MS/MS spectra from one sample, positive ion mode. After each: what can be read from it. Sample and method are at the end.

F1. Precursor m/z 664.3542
**above 30% of base peak** 101.0598 [C5H9O2+]; 111.0442 [C6H7O2+]; 129.0547; 201.1123 [C10H17O4+]
**5-30%** 83.0493 [C5H7O+]; 143.0704 [C7H11O3+]; 147.0653; 150.0676 [C9H10O2+•]; 161.0811 [C7H13O4+]; 183.1018 [C10H15O3+]; 215.1281 [C11H19O4+]; 228.9861; 229.1071 [C11H17O5+]; 247.1178 [C11H19O6+]; 301.1650 [C15H25O6+]; 329.1598 [C16H25O7+]; 401.2173 [C20H33O8+]; 447.2228 [C21H35O10+]
**below 5%** 115.0754 [C6H11O2+]; 255.1591 [C14H23O4+]
Interpretation: C31H54NO14+; most likely C31H50O14 as [M+NH4]+. No structure assigned. Class: Carboxylic acids and derivatives. Confidence 0.98. Retention 9.9 min.

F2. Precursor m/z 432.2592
**above 30% of base peak** 101.0598 [C5H9O2+]; 111.0441 [C6H7O2+]; 129.0546; 147.0653; 197.1173 [C11H17O3+]; 201.1122 [C10H17O4+]; 215.1280 [C11H19O4+]; 415.2330 [C21H35O8+ (NH3 lost)]
**5-30%** 83.0493 [C5H7O+]; 179.1067 [C11H15O2+]; 183.1017 [C10H15O3+]; 269.1750 [C15H25O4+]; 325.1649; 329.1598 [C16H25O7+]; 343.1754 [C17H27O7+ (C4H11NO lost)]; 397.2225 [C21H33O7+ (H2O + NH3 lost)]
**below 5%** 87.0806 [C5H11O+]; 287.1856 [C15H27O5+]
Interpretation: C21H38NO8+; most likely C21H34O8 as [M+NH4]+. No structure assigned. Confidence 0.98. Retention 9.9 min.

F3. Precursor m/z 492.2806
**above 30% of base peak** 111.0442 [C6H7O2+]; 115.0755 [C6H11O2+]; 215.1281 [C11H19O4+]
**5-30%** 113.0962 [C7H13O+]; 114.0996; 129.0547; 143.0704 [C7H11O3+]; 147.0653; 161.0811 [C7H13O4+]; 183.1018 [C10H15O3+]; 201.1123 [C10H17O4+]; 203.1281 [C10H19O4+]; 261.1335 [C12H21O6+]
**below 5%** 83.0493 [C5H7O+]; 101.0598 [C5H9O2+]; 315.1803 [C16H27O6+]
Interpretation: C23H42NO10+; most likely C23H38O10 as [M+NH4]+. No structure assigned. Class: Carboxylic acids and derivatives. Confidence 0.99. Retention 10.0 min.

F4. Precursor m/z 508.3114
**above 30% of base peak** 111.0442 [C6H7O2+]; 129.0547; 147.0653; 155.0704 [C8H11O3+]; 163.1330 [C8H19O3+]; 173.0811 [C8H13O4+]; 201.1123 [C10H17O4+]; 373.1861; 417.2124
**5-30%** 83.0493 [C5H7O+]; 89.0599 [C4H9O2+]; 101.0598 [C5H9O2+]; 107.0704 [C4H11O3+]; 145.1224 [C8H17O2+]; 183.1018 [C10H15O3+]; 217.1073 [C10H17O5+]; 227.1278 [C12H19O4+]; 242.2845 [C16H36N+]; 245.1386 [C12H21O5+]; 255.1593 [C14H23O4+]; 273.1701 [C14H25O5+]; 345.1548; 473.2750 [C24H41O9+ (H2O + NH3 lost)]
**below 5%** 157.0862 [C8H13O3+]; 329.1600
Interpretation: C24H46NO10+; most likely C24H42O10 as [M+NH4]+. No structure assigned. Class: Carboxylic acids and derivatives. Confidence 0.95. Retention 9.7 min.
Ranked candidates for C24H42O10 [M+NH4]+: CCCCOCCOCCOC(=O)CCCCC(=O)OCCCCOC(=O)CCCCC(=O)O (in silico): 0.10; something else: 0.90

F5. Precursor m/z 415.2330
**above 30% of base peak** 101.0598 [C5H9O2+]; 111.0441 [C6H7O2+]; 129.0546; 147.0653; 201.1122 [C10H17O4+]
**5-30%** 81.0701 [C6H9+]; 83.0493 [C5H7O+]; 109.0649 [C7H9O+]; 183.1017 [C10H15O3+]; 215.1279 [C11H19O4+]; 291.1956 [C18H27O3+]; 329.1606 [C16H25O7+ (C5H10O lost)]
**below 5%** 197.1172 [C11H17O3+]; 269.1745 [C15H25O4+]
Interpretation: Ion formula C21H35O8+; adduct and structure open. Confidence 0.92. Retention 10.0 min.

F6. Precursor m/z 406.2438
**above 30% of base peak** 111.0441 [C6H7O2+]; 129.0547; 143.0704 [C7H11O3+]; 157.0861 [C8H13O3+]; 161.0810 [C7H13O4+]; 215.1281 [C11H19O4+]; 229.1437 [C12H21O4+]
**5-30%** 83.0493 [C5H7O+]; 97.0649 [C6H9O+]; 101.0598 [C5H9O2+]; 115.0754 [C6H11O2+]; 129.0910 [C7H13O2+]; 175.0966 [C8H15O4+]; 183.1017 [C10H15O3+]
**below 5%** 139.1118 [C9H15O+]; 361.1858 [C17H29O8+ (C2H7N lost)]
Interpretation: C19H36NO8+; most likely C19H32O8 as [M+NH4]+. No structure assigned. Confidence 0.92. Retention 9.9 min.

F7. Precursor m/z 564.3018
**above 30% of base peak** 187.0965 [C9H15O4+]
**5-30%** 111.0441 [C6H7O2+]; 115.0754 [C6H11O2+]; 129.0546; 143.0703 [C7H11O3+]; 155.0703 [C8H11O3+]; 161.0809 [C7H13O4+]; 215.1280 [C11H19O4+]; 387.2016 [C19H31O8+]
**below 5%** 183.1018 [C10H15O3+]
Interpretation: C26H46NO12+; most likely C26H42O12 as [M+NH4]+. No structure assigned. Class: Carboxylic acids and derivatives. Confidence 0.95. Retention 10.0 min.

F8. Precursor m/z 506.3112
**above 30% of base peak** 246.1491 [C15H20NO2+]; 260.2011 [C17H26NO+]; 288.1960 [C18H26NO2+]
**5-30%** 101.0598 [C5H9O2+]; 111.0441 [C6H7O2+]; 129.0547; 136.1122 [C9H14N+]; 147.0653; 162.0915 [C10H12NO+]; 178.1592 [C12H20N+]; 201.1122 [C10H17O4+]; 204.1385 [C13H18NO+]; 218.1542 [C14H20NO+]; 228.1385 [C15H18NO+]; 360.2535 [C22H34NO3+]; 378.2643 [C22H36NO4+]; 488.3014 [C28H42NO6+ (H2O lost)]
**below 5%** 183.1017 [C10H15O3+]
Interpretation: C28H44NO7+; most likely C28H43NO7 as [M+H]+. No structure assigned. Confidence 0.99. Retention 9.8 min.

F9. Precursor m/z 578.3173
**above 30% of base peak** 111.0441 [C6H7O2+]; 129.0546; 143.0703 [C7H11O3+]; 161.0809 [C7H13O4+]; 183.1016 [C10H15O3+]; 201.1121 [C10H17O4+]; 215.1279 [C11H19O4+]
**5-30%** 83.0493 [C5H7O+]; 97.0648 [C6H9O+]; 101.0597 [C5H9O2+]; 115.0754 [C6H11O2+]; 147.0652; 329.1597 [C16H25O7+]; 361.1858 [C17H29O8+]; 401.2170 [C20H33O8+]; 415.2327 [C21H35O8+]
**below 5%** 255.1591 [C14H23O4+]
Interpretation: C27H48NO12+; most likely C27H44O12 as [M+NH4]+. No structure assigned. Class: Carboxylic acids and derivatives. Confidence 0.97. Retention 9.8 min.
Ranked candidates for C27H44O12 [M+NH4]+: COC(=O)CCCCC(=O)OCCCCOC(=O)CCCCC(=O)OCCCCOC(=O)CCCCC(=O)O (in silico): 0.15; something else: 0.85

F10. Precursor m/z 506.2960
**above 30% of base peak** 143.1067 [C8H15O2+]; 201.1122 [C10H17O4+]
**5-30%** 89.0598 [C4H9O2+]; 101.0598 [C5H9O2+]; 111.0441 [C6H7O2+]; 129.0546; 147.0652; 183.1016 [C10H15O3+]; 288.1959; 289.1647 [C14H25O6+]; 343.2117 [C18H31O6+]; 401.2172 [C20H33O8+]
Interpretation: C24H44NO10+; most likely C24H40O10 as [M+NH4]+. No structure assigned. Class: Carboxylic acids and derivatives. Confidence 0.98. Retention 9.9 min.

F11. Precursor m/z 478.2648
**above 30% of base peak** 101.0598 [C5H9O2+]; 111.0442 [C6H7O2+]; 143.0704 [C7H11O3+]; 215.1281 [C11H19O4+]
**5-30%** 83.0494 [C5H7O+]; 115.0754 [C6H11O2+]; 129.0547; 161.0810 [C7H13O4+]; 183.1018 [C10H15O3+]; 229.1073 [C11H17O5+]; 247.1179 [C11H19O6+]; 301.1649 [C15H25O6+]
**below 5%** 147.0653
Interpretation: C22H40NO10+; most likely C22H36O10 as [M+NH4]+. No structure assigned. Class: Carboxylic acids and derivatives. Confidence 0.99. Retention 9.9 min.

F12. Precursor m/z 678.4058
**above 30% of base peak** 111.0442 [C6H7O2+]; 129.0547; 143.0704 [C7H11O3+]; 161.0810 [C7H13O4+]; 183.1017 [C10H15O3+]; 201.1123 [C10H17O4+]; 215.1281 [C11H19O4+]; 401.2173 [C20H33O8+]
**5-30%** 83.0494 [C5H7O+]; 101.0599 [C5H9O2+]; 115.0755 [C6H11O2+]; 147.0654; 255.1595 [C14H23O4+]; 311.1490 [C16H23O6+]; 329.1599 [C16H25O7+]; 361.1861 [C17H29O8+]; 415.2336 [C21H35O8+]; 678.4069 [C33H60NO13+ (precursor)]
**below 5%** 233.1386 [C11H21O5+]; 383.2073 [C20H31O7+]
Interpretation: C33H60NO13+; most likely C33H56O13 as [M+NH4]+. No structure assigned. Confidence 0.90. Retention 9.9 min.

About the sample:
Source given for the study: environmental samples
Instrument: Q Exactive
Study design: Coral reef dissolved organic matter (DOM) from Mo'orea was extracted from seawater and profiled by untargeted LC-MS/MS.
Setting: coral reef, Mo'orea
Material: seawater DOM (PPL extract)
Method: Q Exactive LC-MS/MS, PPL extract
Dataset: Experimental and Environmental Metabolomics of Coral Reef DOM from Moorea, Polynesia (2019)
